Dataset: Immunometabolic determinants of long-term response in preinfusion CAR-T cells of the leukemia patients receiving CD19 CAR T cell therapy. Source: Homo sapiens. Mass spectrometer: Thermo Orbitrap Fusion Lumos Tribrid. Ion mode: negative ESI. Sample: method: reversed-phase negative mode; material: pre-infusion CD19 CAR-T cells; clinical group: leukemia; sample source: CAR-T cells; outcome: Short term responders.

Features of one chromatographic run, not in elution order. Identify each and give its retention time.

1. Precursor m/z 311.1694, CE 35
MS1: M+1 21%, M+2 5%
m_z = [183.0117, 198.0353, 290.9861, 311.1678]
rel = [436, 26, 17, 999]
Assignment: Likely formula C17H28O3S ([M-H]-, ion C17H27O3S-). Estimated probability 0.99. RT 8.7 min.
Structure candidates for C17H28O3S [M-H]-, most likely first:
- 4-undecan-3-ylbenzenesulfonic acid, CCCCCCCCC(CC)c1ccc(S(=O)(=O)O)cc1 0.13
- 4-undecan-6-ylbenzenesulfonic acid, CCCCCC(CCCCC)c1ccc(S(=O)(=O)O)cc1 0.11
- C11-LAS, CCCCCCC(CCCC)c1ccc(S(=O)(=O)O)cc1 0.07
- 4-undecan-2-ylbenzenesulfonic acid, CCCCCCCCCC(C)c1ccc(S(=O)(=O)O)cc1 0.07
- something else 0.62
Annotated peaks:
- m/z 311.1678 C17H27O3S- precursor
- m/z 183.0117 C8H7O3S-

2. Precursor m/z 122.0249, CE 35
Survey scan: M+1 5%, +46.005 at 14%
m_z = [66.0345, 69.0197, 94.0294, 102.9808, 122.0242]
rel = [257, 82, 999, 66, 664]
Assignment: Likely formula C6H5NO2 ([M-H]-, ion C6H4NO2-). Estimated probability 0.91. RT 12.7 min.
Structure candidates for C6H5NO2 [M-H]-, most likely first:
- 3-Hydroxyisonicotinaldehyde, O=Cc1ccncc1O 0.07
- 4-oxo-1H-pyridine-2-carbaldehyde, O=Cc1cc(=O)cc[nH]1 0.04
- 4-oxo-3H-pyridine-2-carbaldehyde, O=CC1=NC=CC(=O)C1 0.03
- 1H-pyrrole-2,5-dicarbaldehyde, O=Cc1ccc(C=O)[nH]1 0.03
- something else 0.83
Annotated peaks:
- m/z 122.0242 C6H4NO2- precursor
- m/z 94.0294 C5H4NO- loss of CO
- m/z 66.0345 C4H4N- loss of C2O2

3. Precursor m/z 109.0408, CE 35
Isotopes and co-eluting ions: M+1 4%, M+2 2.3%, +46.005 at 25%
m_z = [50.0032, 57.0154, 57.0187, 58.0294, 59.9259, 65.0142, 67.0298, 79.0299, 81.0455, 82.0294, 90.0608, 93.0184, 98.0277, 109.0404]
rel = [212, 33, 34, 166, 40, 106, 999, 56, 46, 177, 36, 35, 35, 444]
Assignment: Likely formula C5H6N2O ([M-H]-, ion C5H5N2O-). Estimated probability 0.97. RT 12.5 min.
Structure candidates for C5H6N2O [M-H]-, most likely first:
- N-[(Z)-2-cyanoethenyl]acetamide, CC(=O)NC=CC#N 0.30
- N-(1-cyanoethenyl)acetamide, C=C(C#N)NC(C)=O 0.12
- 1-Acetylimidazole, CC(=O)n1ccnc1 0.04
- something else 0.54
Annotated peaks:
- m/z 109.0404 C5H5N2O- precursor
- m/z 82.0294 C4H4NO- loss of HCN
- m/z 81.0455 C4H5N2- loss of CO
- m/z 79.0299 C4H3N2- loss of CH2O
- m/z 67.0298 C3H3N2- loss of C2H2O
- m/z 65.0142 C3HN2- loss of C2H4O
- m/z 50.0032 C3N- loss of C2H5NO

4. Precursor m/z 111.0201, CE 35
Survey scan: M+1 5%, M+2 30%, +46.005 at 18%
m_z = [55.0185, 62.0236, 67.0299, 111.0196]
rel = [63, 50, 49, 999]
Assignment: Likely formula C4H4N2O2 ([M-H]-, ion C4H3N2O2-). Estimated probability 0.96. RT 12.8 min.
Structure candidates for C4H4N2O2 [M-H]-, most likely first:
- 3H-imidazole-4-carboxylic acid, O=C(O)c1c[nH]cn1 0.33
- 1H-pyrazole-5-carboxylic acid, O=C(O)c1cc[nH]n1 0.08
- something else 0.59
Annotated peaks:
- m/z 111.0196 C4H3N2O2- precursor
- m/z 67.0299 C3H3N2- loss of CO2
- m/z 55.0185 C3H3O- loss of CN2O

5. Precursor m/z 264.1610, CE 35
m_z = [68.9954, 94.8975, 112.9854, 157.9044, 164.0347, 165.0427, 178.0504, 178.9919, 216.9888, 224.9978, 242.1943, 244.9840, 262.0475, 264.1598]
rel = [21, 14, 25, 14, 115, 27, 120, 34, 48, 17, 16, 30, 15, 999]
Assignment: Likely formula C15H23NO3 ([M-H]-, ion C15H22NO3-). Estimated probability 0.95. RT 9.4 min.
Annotated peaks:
- m/z 264.1598 C15H22NO3- precursor
- m/z 178.0504 C9H8NO3- loss of C6H14
- m/z 165.0427 C8H7NO3-•
- m/z 164.0347 C8H6NO3-

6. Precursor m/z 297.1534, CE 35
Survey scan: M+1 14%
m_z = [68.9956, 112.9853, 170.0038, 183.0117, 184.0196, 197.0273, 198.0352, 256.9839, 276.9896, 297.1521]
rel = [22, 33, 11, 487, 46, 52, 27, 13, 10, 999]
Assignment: Likely formula C16H26O3S ([M-H]-, ion C16H25O3S-). Estimated probability 0.99. RT 11.9 min.
Structure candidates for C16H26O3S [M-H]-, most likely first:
- 4-decan-3-ylbenzenesulfonic acid, CCCCCCCC(CC)c1ccc(S(=O)(=O)O)cc1 0.16
- 4-decan-2-ylbenzenesulfonic acid, CCCCCCCCC(C)c1ccc(S(=O)(=O)O)cc1 0.07
- 4-decylbenzenesulfonic acid, CCCCCCCCCCc1ccc(S(=O)(=O)O)cc1 0.05
- 4-decan-5-ylbenzenesulfonic acid, CCCCCC(CCCC)c1ccc(S(=O)(=O)O)cc1 0.04
- C10-LAS, CCCCCCC(CCC)c1ccc(S(=O)(=O)O)cc1 0.04
- something else 0.64
Annotated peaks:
- m/z 297.1521 C16H25O3S- precursor
- m/z 197.0273 C9H9O3S-
- m/z 183.0117 C8H7O3S-
